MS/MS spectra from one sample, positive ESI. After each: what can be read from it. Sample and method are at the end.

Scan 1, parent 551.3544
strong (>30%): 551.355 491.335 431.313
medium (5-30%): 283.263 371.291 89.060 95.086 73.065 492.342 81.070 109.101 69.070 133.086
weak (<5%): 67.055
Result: C29H52NaO8+; most likely C29H52O8 as [M+Na]+. No structure assigned. (p = 0.97). RT = 482 s.
Fragment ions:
  551.355 C29H52NaO8+ (precursor)
  491.335 C27H48NaO6+ (loss of C2H4O2)
  431.313 C25H44NaO4+ (loss of C4H8O4)
  371.291 C23H40NaO2+ (loss of C6H12O6)
  283.263 C18H35O2+
  109.101 C8H13+
  95.086 C7H11+
  81.070 C6H9+
  73.065 C4H9O+
  69.070 C5H9+
  67.055 C5H7+

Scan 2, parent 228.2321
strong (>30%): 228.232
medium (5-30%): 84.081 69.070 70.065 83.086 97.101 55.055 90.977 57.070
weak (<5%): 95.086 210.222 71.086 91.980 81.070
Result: C14H30NO+; most likely C14H29NO as [M+H]+. No structure assigned. (p = 0.86). RT = 465 s.
Fragment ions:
  228.232 C14H30NO+ (precursor)
  210.222 C14H28N+ (loss of H2O)
  97.101 C7H13+ (loss of C7H17NO)
  95.086 C7H11+ (loss of C7H19NO)
  84.081 C5H10N+ (loss of C9H20O)
  83.086 C6H11+ (loss of C8H19NO)
  81.070 C6H9+ (loss of C8H21NO)
  71.086 C5H11+ (loss of C9H19NO)
  70.065 C4H8N+ (loss of C10H22O)
  69.070 C5H9+ (loss of C9H21NO)
  57.070 C4H9+ (loss of C10H21NO)
  55.055 C4H7+ (loss of C10H23NO)

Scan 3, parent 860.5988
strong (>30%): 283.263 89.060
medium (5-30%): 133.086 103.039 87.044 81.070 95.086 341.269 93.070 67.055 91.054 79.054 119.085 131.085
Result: C42H86NO16+; most likely C42H82O16 as [M+NH4]+. No structure assigned. Class: Carboxylic acids and derivatives. (p = 0.92). RT = 473 s.
Structure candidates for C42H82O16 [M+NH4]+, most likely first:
  CCCCCCCCCCCCCCCC(=O)OCCOCCOCCOCCOCCOCCOCCOCCOCCOCCOCCOCCOCC(=O)O (0.30)
  none of these (0.70)
Fragment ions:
  341.269 C20H37O4+
  283.263 C18H35O2+
  131.085 C10H11+
  119.085 C9H11+
  103.039 C4H7O3+
  95.086 C7H11+
  93.070 C7H9+
  91.054 C7H7+
  89.060 C4H9O2+
  87.044 C4H7O2+
  81.070 C6H9+
  79.054 C6H7+
  67.055 C5H7+

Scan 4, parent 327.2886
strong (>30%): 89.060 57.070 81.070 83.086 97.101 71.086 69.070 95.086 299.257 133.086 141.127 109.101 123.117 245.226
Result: Composition C20H39O3+; not identified further. (p = 1.00). RT = 493 s.
Structure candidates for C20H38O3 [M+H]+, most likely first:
  ethyl 8-(3-octyloxiran-2-yl)octanoate, CCCCCCCCC1OC1CCCCCCCC(=O)OCC (0.05)
  none of these (0.95)
Fragment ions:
  299.257 C18H35O3+ (loss of C2H4)
  245.226 C18H29+ (loss of C2H10O3)
  141.127 C9H17O+ (loss of C11H22O2)
  123.117 C9H15+
  109.101 C8H13+
  97.101 C7H13+
  95.086 C7H11+
  83.086 C6H11+
  81.070 C6H9+
  71.086 C5H11+
  69.070 C5H9+
  57.070 C4H9+

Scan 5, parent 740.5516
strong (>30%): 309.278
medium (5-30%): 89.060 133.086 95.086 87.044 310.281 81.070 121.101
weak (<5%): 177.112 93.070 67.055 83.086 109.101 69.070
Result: C38H78NO12+; most likely C38H74O12 as [M+NH4]+. No structure assigned. (p = 0.97). RT = 490 s.
Structure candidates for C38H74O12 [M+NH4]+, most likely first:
  CCCCCCCCC=CCCCCCCCC(=O)OCCOCCOCCOCCOCCOCCOCCOCCOCCOCCO (in silico) (0.19)
  none of these (0.81)
Fragment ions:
  309.278 C20H37O2+
  177.112 C8H17O4+
  95.086 C7H11+
  93.070 C7H9+
  89.060 C4H9O2+
  87.044 C4H7O2+
  81.070 C6H9+
  67.055 C5H7+

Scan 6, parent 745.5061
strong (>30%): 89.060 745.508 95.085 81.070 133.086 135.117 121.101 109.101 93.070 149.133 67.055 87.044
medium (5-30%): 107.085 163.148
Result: C38H74NaO12+; most likely C38H74O12 as [M+Na]+. No structure assigned. Another ion of the same compound would help confirm this. (p = 0.90). RT = 490 s.
Fragment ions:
  745.508 C38H74NaO12+ (precursor)
  163.148 C12H19+
  149.133 C11H17+
  135.117 C10H15+
  109.101 C8H13+
  107.085 C8H11+
  95.085 C7H11+
  93.070 C7H9+
  89.060 C4H9O2+
  87.044 C4H7O2+
  81.070 C6H9+
  67.055 C5H7+

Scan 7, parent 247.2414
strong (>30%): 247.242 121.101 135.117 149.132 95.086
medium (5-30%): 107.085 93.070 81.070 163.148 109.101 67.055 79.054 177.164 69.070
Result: Composition C18H31+; not identified further. (p = 1.00). RT = 487 s.
Fragment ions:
  247.242 C18H31+ (precursor)
  177.164 C13H21+ (loss of C5H10)
  163.148 C12H19+ (loss of C6H12)
  149.132 C11H17+ (loss of C7H14)
  135.117 C10H15+ (loss of C8H16)
  109.101 C8H13+ (loss of C10H18)
  107.085 C8H11+ (loss of C10H20)
  95.086 C7H11+ (loss of C11H20)
  93.070 C7H9+ (loss of C11H22)
  81.070 C6H9+ (loss of C12H22)
  79.054 C6H7+ (loss of C12H24)
  69.070 C5H9+ (loss of C13H22)
  67.055 C5H7+ (loss of C13H24)

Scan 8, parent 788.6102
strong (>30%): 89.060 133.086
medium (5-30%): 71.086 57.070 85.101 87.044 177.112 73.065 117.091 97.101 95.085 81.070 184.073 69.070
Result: C40H86NO13+; most likely C40H82O13 as [M+NH4]+. No structure assigned. Class: Organooxygen compounds. (p = 0.98). RT = 496 s.
Structure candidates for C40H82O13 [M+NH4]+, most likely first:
  CCCCCCCCCCCCCCCCOCCOCCOCCOCCOCCOCCOCCOCCOCCOCCOCCOCCO (0.30)
  none of these (0.70)
Fragment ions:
  177.112 C8H17O4+
  117.091 C6H13O2+
  97.101 C7H13+
  95.085 C7H11+
  89.060 C4H9O2+
  87.044 C4H7O2+
  85.101 C6H13+
  81.070 C6H9+
  73.065 C4H9O+
  71.086 C5H11+
  69.070 C5H9+
  57.070 C4H9+

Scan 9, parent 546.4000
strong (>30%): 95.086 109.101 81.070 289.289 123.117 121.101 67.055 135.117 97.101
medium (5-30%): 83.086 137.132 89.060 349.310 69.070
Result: C29H56NO8+; most likely C29H52O8 as [M+NH4]+. No structure assigned. Class: Carboxylic acids and derivatives. (p = 0.98). RT = 494 s.
Fragment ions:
  349.310 C23H41O2+ (loss of C6H15NO6)
  289.289 C21H37+
  137.132 C10H17+
  135.117 C10H15+
  123.117 C9H15+
  109.101 C8H13+
  97.101 C7H13+
  95.086 C7H11+
  83.086 C6H11+
  81.070 C6H9+
  69.070 C5H9+
  67.055 C5H7+

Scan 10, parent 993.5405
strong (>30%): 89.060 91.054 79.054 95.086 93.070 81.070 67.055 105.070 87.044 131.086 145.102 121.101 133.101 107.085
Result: Formula only (level 4): C52H80O18, [M+H]+. RT = 479 s.
Fragment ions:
  145.102 C11H13+
  131.086 C10H11+
  107.085 C8H11+
  105.070 C8H9+
  95.086 C7H11+
  93.070 C7H9+
  91.054 C7H7+
  89.060 C4H9O2+
  87.044 C4H7O2+
  81.070 C6H9+
  79.054 C6H7+
  67.055 C5H7+

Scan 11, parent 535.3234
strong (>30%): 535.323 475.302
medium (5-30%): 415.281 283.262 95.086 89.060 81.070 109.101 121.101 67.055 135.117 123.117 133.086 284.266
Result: C28H48NaO8+; most likely C28H48O8 as [M+Na]+. No structure assigned. (p = 0.95). RT = 465 s.
Fragment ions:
  535.323 C28H48NaO8+ (precursor)
  475.302 C26H44NaO6+ (loss of C2H4O2)
  415.281 C24H40NaO4+ (loss of C4H8O4)
  283.262 C18H35O2+
  135.117 C10H15+
  123.117 C9H15+
  109.101 C8H13+
  95.086 C7H11+
  81.070 C6H9+
  67.055 C5H7+

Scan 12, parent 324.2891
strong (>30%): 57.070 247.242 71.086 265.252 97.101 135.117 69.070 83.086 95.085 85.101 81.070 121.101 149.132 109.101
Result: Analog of FA 18:1 amide; mass difference +42.0106, +C2H2O. That gives C20H37NO2 ([M+H]+). Probably an acetyl group added; the site is not known. The scaffold is a hypothesis. RT = 492 s.
Fragment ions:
  265.252 C18H33O+ (loss of C2H5NO)
  247.242 C18H31+ (loss of C2H7NO2)
  149.132 C11H17+ (loss of C9H21NO2)
  135.117 C10H15+ (loss of C10H23NO2)
  109.101 C8H13+
  97.101 C7H13+
  95.085 C7H11+
  85.101 C6H13+
  83.086 C6H11+
  81.070 C6H9+
  71.086 C5H11+
  69.070 C5H9+
  57.070 C4H9+

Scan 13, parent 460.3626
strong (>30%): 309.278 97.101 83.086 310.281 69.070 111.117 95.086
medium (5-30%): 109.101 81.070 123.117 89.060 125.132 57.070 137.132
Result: C25H50NO6+; most likely C25H46O6 as [M+NH4]+. No structure assigned. (p = 0.93). RT = 491 s.
Fragment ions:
  309.278 C20H37O2+ (loss of C5H13NO4)
  137.132 C10H17+
  125.132 C9H17+
  123.117 C9H15+
  111.117 C8H15+
  109.101 C8H13+
  97.101 C7H13+
  95.086 C7H11+
  83.086 C6H11+
  81.070 C6H9+
  69.070 C5H9+
  57.070 C4H9+

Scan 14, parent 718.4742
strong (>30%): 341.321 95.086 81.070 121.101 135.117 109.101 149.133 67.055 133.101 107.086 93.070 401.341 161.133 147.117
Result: Formula C37H64O12 ([M+NH4]+), rings plus double bonds: 6. No structure assigned. RT = 484 s.
Fragment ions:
  401.341 C27H45O2+
  341.321 C25H41+
  161.133 C12H17+
  149.133 C11H17+
  147.117 C11H15+
  135.117 C10H15+
  109.101 C8H13+
  107.086 C8H11+
  95.086 C7H11+
  93.070 C7H9+
  81.070 C6H9+
  67.055 C5H7+

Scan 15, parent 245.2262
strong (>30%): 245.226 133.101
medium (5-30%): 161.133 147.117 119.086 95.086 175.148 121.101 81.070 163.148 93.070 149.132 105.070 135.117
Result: Composition C18H29+; not identified further. (p = 1.00). RT = 464 s.
Fragment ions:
  245.226 C18H29+ (precursor)
  175.148 C13H19+ (loss of C5H10)
  163.148 C12H19+ (loss of C6H10)
  161.133 C12H17+ (loss of C6H12)
  149.132 C11H17+ (loss of C7H12)
  147.117 C11H15+ (loss of C7H14)
  135.117 C10H15+ (loss of C8H14)
  119.086 C9H11+ (loss of C9H18)
  105.070 C8H9+ (loss of C10H20)
  95.086 C7H11+ (loss of C11H18)
  93.070 C7H9+ (loss of C11H20)
  81.070 C6H9+ (loss of C12H20)

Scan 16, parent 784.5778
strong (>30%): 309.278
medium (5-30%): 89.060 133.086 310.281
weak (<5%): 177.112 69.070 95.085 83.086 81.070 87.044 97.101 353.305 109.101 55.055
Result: C40H82NO13+; most likely C40H78O13 as [M+NH4]+. No structure assigned. (p = 0.98). RT = 483 s.
Structure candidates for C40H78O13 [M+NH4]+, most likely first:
  CCCCCCCCC=CCCCCCCCC(=O)OCCOCCOCCOCCOCCOCCOCCOCCOCCOCCOCCO (in silico) (0.20)
  none of these (0.80)
Fragment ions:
  309.278 C20H37O2+
  89.060 C4H9O2+

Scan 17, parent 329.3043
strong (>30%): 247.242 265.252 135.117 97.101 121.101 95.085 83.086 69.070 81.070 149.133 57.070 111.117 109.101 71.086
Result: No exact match. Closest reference: MG 18:1 ([M+H]+ 357.2999), shifted by -27.9949 (-CO). Ion C20H41O3+, neutral C20H40O3. RT = 486 s.
Fragment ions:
  265.252 C18H33O+ (loss of C2H8O2)
  247.242 C18H31+ (loss of C2H10O3)
  149.133 C11H17+ (loss of C9H24O3)
  135.117 C10H15+ (loss of C10H26O3)
  111.117 C8H15+
  109.101 C8H13+
  97.101 C7H13+
  95.085 C7H11+
  83.086 C6H11+
  81.070 C6H9+
  71.086 C5H11+
  69.070 C5H9+
  57.070 C4H9+

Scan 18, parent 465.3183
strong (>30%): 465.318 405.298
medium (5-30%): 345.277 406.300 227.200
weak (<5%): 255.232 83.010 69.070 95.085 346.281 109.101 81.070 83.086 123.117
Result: C25H46NaO6+; most likely C25H46O6 as [M+Na]+. No structure assigned. (p = 1.00). RT = 491 s.
Fragment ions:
  465.318 C25H46NaO6+ (precursor)
  405.298 C23H42NaO4+ (loss of C2H4O2)
  345.277 C21H38NaO2+ (loss of C4H8O4)
  255.232 C16H31O2+
  227.200 C14H27O2+
  83.010 C2H4NaO2+

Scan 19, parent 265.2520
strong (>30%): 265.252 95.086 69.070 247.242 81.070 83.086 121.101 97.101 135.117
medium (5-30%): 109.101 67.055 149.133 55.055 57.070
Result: Composition C18H33O+; not identified further. Class: Fatty Acyls. (p = 1.00). RT = 493 s.
Fragment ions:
  265.252 C18H33O+ (precursor)
  247.242 C18H31+ (loss of H2O)
  149.133 C11H17+ (loss of C7H16O)
  135.117 C10H15+ (loss of C8H18O)
  109.101 C8H13+ (loss of C10H20O)
  97.101 C7H13+ (loss of C11H20O)
  95.086 C7H11+ (loss of C11H22O)
  83.086 C6H11+ (loss of C12H22O)
  81.070 C6H9+ (loss of C12H24O)
  69.070 C5H9+ (loss of C13H24O)
  67.055 C5H7+ (loss of C13H26O)
  57.070 C4H9+
  55.055 C4H7+

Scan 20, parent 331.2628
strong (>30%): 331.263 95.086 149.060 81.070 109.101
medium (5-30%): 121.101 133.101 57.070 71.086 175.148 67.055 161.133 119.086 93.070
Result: Composition C22H35O2+; not identified further. (p = 1.00). RT = 469 s.
Fragment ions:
  331.263 C22H35O2+ (precursor)
  175.148 C13H19+ (loss of C9H16O2)
  161.133 C12H17+ (loss of C10H18O2)
  149.060 C9H9O2+ (loss of C13H26)
  119.086 C9H11+
  109.101 C8H13+
  95.086 C7H11+
  93.070 C7H9+
  81.070 C6H9+
  71.086 C5H11+
  67.055 C5H7+
  57.070 C4H9+

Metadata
Source: Homo sapiens
Mass spectrometer: Q Exactive
Study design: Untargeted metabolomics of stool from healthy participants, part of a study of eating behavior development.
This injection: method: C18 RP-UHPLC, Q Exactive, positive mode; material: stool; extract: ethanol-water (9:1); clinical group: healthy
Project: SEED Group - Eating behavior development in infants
